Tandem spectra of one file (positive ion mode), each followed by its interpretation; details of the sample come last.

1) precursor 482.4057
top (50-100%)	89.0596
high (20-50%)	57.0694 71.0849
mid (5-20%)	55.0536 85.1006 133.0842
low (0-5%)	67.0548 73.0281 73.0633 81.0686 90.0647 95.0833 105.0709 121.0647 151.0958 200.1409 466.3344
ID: Ion C25H56NO7+, likely [M+NH4]+ of C25H52O7; structure open. Class: Organooxygen compounds. (p = 0.94). Elutes at 5.6 min.
Annotated peaks: 55.0536 C4H7+ | 57.0694 C4H9+ | 71.0849 C5H11+ | 73.0281 C3H5O2+ | 85.1006 C6H13+
Candidates for C25H52O7 [M+NH4]+, with the chance of each: CCCCCCCCCCCCCOCCOCCOCCOCCOCCOCCO: 48% | other: 52%

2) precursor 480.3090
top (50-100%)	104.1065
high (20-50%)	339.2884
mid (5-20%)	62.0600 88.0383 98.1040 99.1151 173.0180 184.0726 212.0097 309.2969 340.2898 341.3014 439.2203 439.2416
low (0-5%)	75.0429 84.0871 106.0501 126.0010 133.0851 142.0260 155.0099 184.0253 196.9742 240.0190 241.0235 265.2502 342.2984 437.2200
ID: Ion formula C23H47NO7P+; adduct and structure open. Class: Glycerophospholipids. (p = 0.98). Elutes at 3.2 min.
Annotated peaks: 62.0600 C2H8NO+ | 88.0383 C3H6NO2+ | 104.1065 C5H14NO+ | 133.0851 C6H13O3+ | 142.0260 C2H9NO4P+ | 155.0099 C3H8O5P+ | 184.0726 C5H15NO4P+ | 339.2884 C21H39O3+ | 342.2984 C20H40NO3+

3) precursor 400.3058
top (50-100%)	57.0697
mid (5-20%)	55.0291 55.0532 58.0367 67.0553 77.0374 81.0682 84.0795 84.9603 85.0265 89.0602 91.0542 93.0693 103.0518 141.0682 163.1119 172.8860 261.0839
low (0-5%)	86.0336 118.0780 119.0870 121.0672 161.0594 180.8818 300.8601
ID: Ion formula C22H42NO5+; adduct and structure open. (p = 0.97). Elutes at 3.4 min.
Annotated peaks: 55.0532 C4H7+ | 57.0697 C4H9+ | 91.0542 C7H7+ | 93.0693 C7H9+ | 161.0594 C10H9O2+ | 163.1119 C11H15O+

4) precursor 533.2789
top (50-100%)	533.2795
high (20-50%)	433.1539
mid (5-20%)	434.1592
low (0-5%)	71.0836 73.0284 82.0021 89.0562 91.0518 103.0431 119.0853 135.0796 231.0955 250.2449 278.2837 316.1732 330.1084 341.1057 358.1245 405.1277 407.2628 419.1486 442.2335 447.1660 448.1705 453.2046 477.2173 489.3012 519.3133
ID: Ion C35H37N2O3+, likely [M+H]+ of C35H36N2O3; structure open. (p = 0.97). Elutes at 5.7 min.
Annotated peaks: 73.0284 C3H5O2+ | 119.0853 C9H11+ | 135.0796 C9H11O+ | 433.1539 C28H21N2O3+ | 477.2173 C31H29N2O3+ | 533.2795 precursor
Candidates for C35H36N2O3 [M+H]+, with the chance of each: 2-Anilino-3-methyl-6-(dibutylamino)fluoran, CCCCN(CCCC)c1ccc2c(c1)Oc1cc(C)c(Nc3ccccc3)cc1C21OC(=O)c2ccccc21: 30% | Cc1cc2c(cc1Nc1ccccc1)C1(OC(=O)c3ccccc31)c1ccc(N(CC(C)C)CC(C)C)cc1O2: 7% | CCCCCCN(CC)c1ccc2c(c1)Oc1cc(C)c(Nc3ccccc3)cc1C21OC(=O)c2ccccc21: 6% | CCCCN(CCCC)c1ccc2c(c1)Oc1cc(Nc3ccccc3)c(C)cc1C21OC(=O)c2ccccc21: 3% | other: 54%

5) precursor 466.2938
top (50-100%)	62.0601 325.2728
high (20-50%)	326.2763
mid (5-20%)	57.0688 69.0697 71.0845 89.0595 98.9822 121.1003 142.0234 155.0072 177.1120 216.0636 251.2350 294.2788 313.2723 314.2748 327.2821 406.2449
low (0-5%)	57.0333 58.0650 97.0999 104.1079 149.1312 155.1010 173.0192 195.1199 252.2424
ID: [M+H]+ of LPE 17:1, C22H44NO7P (rule-based lipid annotation). Double-bond position and branching are not determined. Elutes at 2.2 min.
Annotated peaks: 57.0333 C3H5O+ | 58.0650 C3H8N+ | 62.0601 C2H8NO+ | 69.0697 C5H9+ | 71.0845 C5H11+ | 89.0595 C4H9O2+ | 121.1003 C9H13+ | 177.1120 C8H17O4+ | 216.0636 C5H15NO6P+ | 294.2788 C19H36NO+ | 313.2723 C19H37O3+ | 325.2728 C20H37O3+

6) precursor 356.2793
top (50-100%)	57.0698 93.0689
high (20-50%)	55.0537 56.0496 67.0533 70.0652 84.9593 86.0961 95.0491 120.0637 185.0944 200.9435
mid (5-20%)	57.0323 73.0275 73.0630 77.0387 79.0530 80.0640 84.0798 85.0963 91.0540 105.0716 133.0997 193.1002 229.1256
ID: Ion formula C20H38NO4+; adduct and structure open. (p = 0.92). Elutes at 3.4 min.
Annotated peaks: 55.0537 C4H7+ | 56.0496 C3H6N+ | 57.0698 C4H9+ | 67.0533 C5H7+ | 70.0652 C4H8N+ | 73.0275 C3H5O2+ | 77.0387 C6H5+ | 84.0798 C5H10N+ | 86.0961 C5H12N+ | 91.0540 C7H7+ | 93.0689 C7H9+ | 95.0491 C6H7O+

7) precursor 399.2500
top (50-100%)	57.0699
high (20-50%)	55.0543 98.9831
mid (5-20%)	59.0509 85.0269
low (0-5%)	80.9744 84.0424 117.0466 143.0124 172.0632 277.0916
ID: [M+H]+, C18H39O7P, CCCCOCCOP(=O)(OCCOCCCC)OCCOCCCC, Tri(butoxyethyl)phosphate [level 2]. Class: Organic acids and derivatives > Organic phosphoric acids and derivatives. Elutes at 3.5 min.
Annotated peaks: 55.0543 C4H7+ | 57.0699 C4H9+ (*CCCC) | 80.9744 H2O3P+

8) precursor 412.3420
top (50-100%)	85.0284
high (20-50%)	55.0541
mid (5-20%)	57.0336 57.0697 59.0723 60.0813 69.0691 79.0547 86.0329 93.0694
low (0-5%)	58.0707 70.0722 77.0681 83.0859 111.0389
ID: Ion formula C24H46NO4+; adduct and structure open. Class: Fatty Acyls. (p = 1.00). Elutes at 2.5 min.
Annotated peaks: 55.0541 C4H7+ | 57.0336 C3H5O+ | 57.0697 C4H9+ | 60.0813 C3H10N+ | 69.0691 C5H9+ | 79.0547 C6H7+ | 85.0284 C4H5O2+ | 93.0694 C7H9+

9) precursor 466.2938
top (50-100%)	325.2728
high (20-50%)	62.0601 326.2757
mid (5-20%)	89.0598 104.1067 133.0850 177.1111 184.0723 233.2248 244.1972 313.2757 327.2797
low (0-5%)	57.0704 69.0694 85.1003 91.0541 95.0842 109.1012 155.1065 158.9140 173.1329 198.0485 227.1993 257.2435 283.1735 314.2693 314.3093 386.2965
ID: Ion formula C22H45NO7P+; adduct and structure open. Class: Glycerophospholipids. (p = 0.97). Elutes at 2.3 min.
Annotated peaks: 62.0601 C2H8NO+ | 89.0598 C4H9O2+ | 91.0541 C7H7+ | 104.1067 C5H14NO+ | 133.0850 C6H13O3+ | 155.1065 C9H15O2+ | 173.1329 C13H17+ | 177.1111 C8H17O4+ | 184.0723 C5H15NO4P+ | 325.2728 C20H37O3+

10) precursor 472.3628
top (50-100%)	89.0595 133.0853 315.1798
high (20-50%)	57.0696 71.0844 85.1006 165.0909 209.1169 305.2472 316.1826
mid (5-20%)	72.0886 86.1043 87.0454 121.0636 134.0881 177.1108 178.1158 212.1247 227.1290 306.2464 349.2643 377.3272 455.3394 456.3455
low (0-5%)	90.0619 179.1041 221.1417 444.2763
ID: Ion C26H50NO6+, likely [M+NH4]+ of C26H46O6; structure open. Class: Benzene and substituted derivatives. (p = 0.90). Elutes at 5.0 min.
Annotated peaks: 57.0696 C4H9+ | 85.1006 C6H13+ | 165.0909 C10H13O2+ | 209.1169 C12H17O3+ | 315.1798 C16H27O6+ | 377.3272 C21H45O5+
Candidates for C26H46O6 [M+NH4]+, with the chance of each: CCOCCOCCOCCOCCOCCOc1ccc(C(C)(C)CC(C)(C)C)cc1: 50% | other: 50%

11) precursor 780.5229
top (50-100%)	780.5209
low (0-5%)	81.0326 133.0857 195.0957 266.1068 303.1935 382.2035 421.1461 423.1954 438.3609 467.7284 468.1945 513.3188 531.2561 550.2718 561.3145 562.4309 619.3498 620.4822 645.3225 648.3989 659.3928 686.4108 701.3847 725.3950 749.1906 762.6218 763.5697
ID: No annotation. Elutes at 5.6 min.

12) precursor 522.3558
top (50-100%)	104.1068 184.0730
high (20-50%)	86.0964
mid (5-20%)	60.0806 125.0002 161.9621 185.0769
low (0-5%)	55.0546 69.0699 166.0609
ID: LPC 18:1, C26H52NO7P, [M+H]+; lysophosphatidylcholine by its class-specific fragments. Elutes at 3.2 min.
Annotated peaks: 60.0806 C3H10N+ | 86.0964 C5H12N+ | 104.1068 C5H14NO+ | 125.0002 C2H6O4P+ | 184.0730 C5H15NO4P+

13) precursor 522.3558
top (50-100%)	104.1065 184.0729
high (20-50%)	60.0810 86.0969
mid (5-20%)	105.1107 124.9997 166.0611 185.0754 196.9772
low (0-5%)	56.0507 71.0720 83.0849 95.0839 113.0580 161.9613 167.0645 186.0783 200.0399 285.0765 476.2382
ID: Level 3: LPC 18:1 | C26H52NO7P | [M+H]+. Elutes at 3.2 min.
Annotated peaks: 60.0810 C3H10N+ | 83.0849 C6H11+ | 86.0969 C5H12N+ | 104.1065 C5H14NO+ | 124.9997 C2H6O4P+ | 184.0729 C5H15NO4P+

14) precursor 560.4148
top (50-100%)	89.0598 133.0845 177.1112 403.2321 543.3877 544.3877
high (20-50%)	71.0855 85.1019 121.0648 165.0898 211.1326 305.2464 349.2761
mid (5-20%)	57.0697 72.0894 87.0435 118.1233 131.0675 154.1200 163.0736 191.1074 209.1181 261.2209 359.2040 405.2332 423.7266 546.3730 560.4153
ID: Ion C30H58NO8+, likely [M+NH4]+ of C30H54O8; structure open. (p = 0.92). Elutes at 4.9 min.
Annotated peaks: 57.0697 C4H9+ | 71.0855 C5H11+ | 85.1019 C6H13+ | 87.0435 C4H7O2+ | 121.0648 C8H9O+ | 191.1074 C12H15O2+ | 209.1181 C12H17O3+ | 211.1326 C12H19O3+ | 261.2209 C18H29O+ | 305.2464 C20H33O2+ | 403.2321 C20H35O8+ | 543.3877 C30H55O8+ | 560.4153 precursor

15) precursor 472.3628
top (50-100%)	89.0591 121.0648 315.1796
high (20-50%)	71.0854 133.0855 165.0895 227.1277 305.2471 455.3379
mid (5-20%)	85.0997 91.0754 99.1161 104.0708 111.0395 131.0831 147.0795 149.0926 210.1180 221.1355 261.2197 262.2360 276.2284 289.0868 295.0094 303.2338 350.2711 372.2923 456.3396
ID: Ion C26H50NO6+, likely [M+NH4]+ of C26H46O6; structure open. Class: Benzene and substituted derivatives. (p = 0.95). Elutes at 5.2 min.
Annotated peaks: 71.0854 C5H11+ | 91.0754 C4H11O2+ | 99.1161 C7H15+ | 121.0648 C8H9O+ | 147.0795 C10H11O+ | 227.1277 C12H19O4+ | 315.1796 C16H27O6+ | 455.3379 C26H47O6+
Candidates for C26H46O6 [M+NH4]+, with the chance of each: CCCCCCCC(C)(C)c1ccc(OCCOCCOCCOCCOCCO)cc1 (in silico): 7% | CCCCCCCCCCc1ccc(OCCOCCOCCOCCOCCO)cc1 (in silico): 6% | other: 87%

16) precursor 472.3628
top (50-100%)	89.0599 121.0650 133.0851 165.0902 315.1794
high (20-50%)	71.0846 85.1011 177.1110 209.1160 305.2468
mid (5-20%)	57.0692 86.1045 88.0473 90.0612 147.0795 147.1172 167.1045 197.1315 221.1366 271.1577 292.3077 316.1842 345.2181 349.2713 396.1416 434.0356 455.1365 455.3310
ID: Ion C26H50NO6+, likely [M+NH4]+ of C26H46O6; structure open. Class: Benzene and substituted derivatives. (p = 0.96). Elutes at 5.1 min.
Annotated peaks: 57.0692 C4H9+ | 71.0846 C5H11+ | 85.1011 C6H13+ | 121.0650 C8H9O+ | 147.0795 C10H11O+ | 147.1172 C11H15+ | 165.0902 C10H13O2+ | 197.1315 C15H17+ | 209.1160 C12H17O3+ | 315.1794 C16H27O6+
Candidates for C26H46O6 [M+NH4]+, with the chance of each: CCCCCCCC(C)(C)c1ccc(OCCOCCOCCOCCOCCO)cc1 (in silico): 7% | CCCCCCCCCCc1ccc(OCCOCCOCCOCCOCCO)cc1 (in silico): 6% | other: 87%

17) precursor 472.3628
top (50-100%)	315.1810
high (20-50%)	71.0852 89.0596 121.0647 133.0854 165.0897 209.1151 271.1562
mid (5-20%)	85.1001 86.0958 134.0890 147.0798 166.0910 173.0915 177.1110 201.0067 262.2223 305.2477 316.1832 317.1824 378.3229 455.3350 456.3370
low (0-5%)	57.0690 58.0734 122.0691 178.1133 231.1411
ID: Ion C26H50NO6+, likely [M+NH4]+ of C26H46O6; structure open. (p = 0.95). Elutes at 5.0 min.
Annotated peaks: 57.0690 C4H9+ | 71.0852 C5H11+ | 121.0647 C8H9O+ | 147.0798 C10H11O+ | 315.1810 C16H27O6+ | 378.3229 C20H44NO5+ | 455.3350 C26H47O6+
Candidates for C26H46O6 [M+NH4]+, with the chance of each: CCCCCCCC(C)(C)c1ccc(OCCOCCOCCOCCOCCO)cc1 (in silico): 7% | CCCCCCCCCCc1ccc(OCCOCCOCCOCCOCCO)cc1 (in silico): 6% | other: 87%

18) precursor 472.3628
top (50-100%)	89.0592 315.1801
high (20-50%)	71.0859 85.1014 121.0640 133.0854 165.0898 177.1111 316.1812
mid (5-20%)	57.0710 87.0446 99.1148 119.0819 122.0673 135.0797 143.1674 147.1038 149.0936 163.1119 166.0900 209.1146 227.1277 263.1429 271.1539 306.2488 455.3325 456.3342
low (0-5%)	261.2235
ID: Ion C26H50NO6+, likely [M+NH4]+ of C26H46O6; structure open. (p = 0.94). Elutes at 5.3 min.
Annotated peaks: 71.0859 C5H11+ | 85.1014 C6H13+ | 87.0446 C4H7O2+ | 121.0640 C8H9O+ | 135.0797 C9H11O+ | 163.1119 C11H15O+ | 227.1277 C12H19O4+ | 271.1539 C14H23O5+ | 315.1801 C16H27O6+

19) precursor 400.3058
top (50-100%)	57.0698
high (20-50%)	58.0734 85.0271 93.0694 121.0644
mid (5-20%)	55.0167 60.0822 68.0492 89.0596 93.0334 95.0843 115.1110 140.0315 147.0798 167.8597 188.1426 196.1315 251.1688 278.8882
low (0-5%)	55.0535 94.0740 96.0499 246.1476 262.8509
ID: Ion formula C22H42NO5+; adduct and structure open. (p = 0.90). Elutes at 3.4 min.
Annotated peaks: 55.0535 C4H7+ | 57.0698 C4H9+ | 68.0492 C4H6N+ | 93.0334 C6H5O+ | 93.0694 C7H9+ | 115.1110 C7H15O+ | 121.0644 C8H9O+ | 147.0798 C10H11O+ | 188.1426 C13H18N+

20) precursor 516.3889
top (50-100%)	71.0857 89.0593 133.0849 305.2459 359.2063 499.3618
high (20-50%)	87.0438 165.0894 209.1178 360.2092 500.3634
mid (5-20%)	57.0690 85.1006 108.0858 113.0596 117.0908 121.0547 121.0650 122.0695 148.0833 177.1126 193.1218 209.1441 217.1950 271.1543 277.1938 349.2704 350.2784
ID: Ion C28H54NO7+, likely [M+NH4]+ of C28H50O7; structure open. (p = 0.94). Elutes at 5.0 min.
Annotated peaks: 57.0690 C4H9+ | 71.0857 C5H11+ | 85.1006 C6H13+ | 87.0438 C4H7O2+ | 113.0596 C6H9O2+ | 117.0908 C6H13O2+ | 121.0650 C8H9O+ | 193.1218 C12H17O2+ | 209.1178 C12H17O3+ | 217.1950 C16H25+ | 271.1543 C14H23O5+ | 277.1938 C21H25+ | 359.2063 C18H31O7+ | 499.3618 C28H51O7+
Candidates for C28H50O7 [M+NH4]+, with the chance of each: CCCCCCCCCCc1ccc(OCCOCCOCCOCCOCCOCCO)cc1: 19% | other: 81%

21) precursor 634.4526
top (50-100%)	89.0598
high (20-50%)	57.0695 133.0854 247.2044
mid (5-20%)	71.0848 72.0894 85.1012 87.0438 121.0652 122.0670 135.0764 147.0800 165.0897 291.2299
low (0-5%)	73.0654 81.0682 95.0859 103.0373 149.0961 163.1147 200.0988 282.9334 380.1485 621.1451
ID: Formula C33H60O10, ion [M+NH4]+. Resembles Nonoxynol-9 (CCCCCCCCCc1ccc(OCCOCCOCCOCCOCCOCCOCCOCCOCCO)cc1) but not peak for peak; possibly an isomer. Compound class: Benzenoids > Phenol ethers. Elutes at 4.0 min.
Annotated peaks: 57.0695 C4H9+ | 71.0848 C5H11+ | 85.1012 C6H13+ | 87.0438 C4H7O2+ | 89.0598 C4H9O2+ | 121.0652 C8H9O+ | 133.0854 C6H13O3+ | 147.0800 C10H11O+ | 149.0961 C10H13O+ | 247.2044 C17H27O+

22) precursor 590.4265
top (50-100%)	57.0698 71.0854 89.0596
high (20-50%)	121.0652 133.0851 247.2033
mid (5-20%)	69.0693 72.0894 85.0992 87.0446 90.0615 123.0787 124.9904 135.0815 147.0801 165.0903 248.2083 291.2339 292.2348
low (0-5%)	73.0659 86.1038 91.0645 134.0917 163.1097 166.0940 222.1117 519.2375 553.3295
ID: Ion C31H60NO9+, likely [M+NH4]+ of C31H56O9; structure open. Class: Phenol ethers. (p = 0.86). Elutes at 4.1 min.
Annotated peaks: 57.0698 C4H9+ | 69.0693 C5H9+ | 71.0854 C5H11+ | 87.0446 C4H7O2+ | 121.0652 C8H9O+ | 147.0801 C10H11O+ | 165.0903 C10H13O2+
Candidates for C31H56O9 [M+NH4]+, with the chance of each: CCCCCCCCCc1ccc(OCCOCCOCCOCCOCCOCCOCCOCCO)cc1: 48% | CCCCCCCCCc1ccccc1OCCOCCOCCOCCOCCOCCOCCOCCO: 4% | CC(C)CCCCCCc1cccc(OCCOCCOCCOCCOCCOCCOCCOCCO)c1: 3% | other: 45%

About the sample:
Organism or sample type: Tunicata
Acquired on: 6545 Q-TOF LC/MS
Preparation in this study: Tunicate extracts, some SPE fractions, analysed on an Agilent 6545 Q-TOF LC/MS.
This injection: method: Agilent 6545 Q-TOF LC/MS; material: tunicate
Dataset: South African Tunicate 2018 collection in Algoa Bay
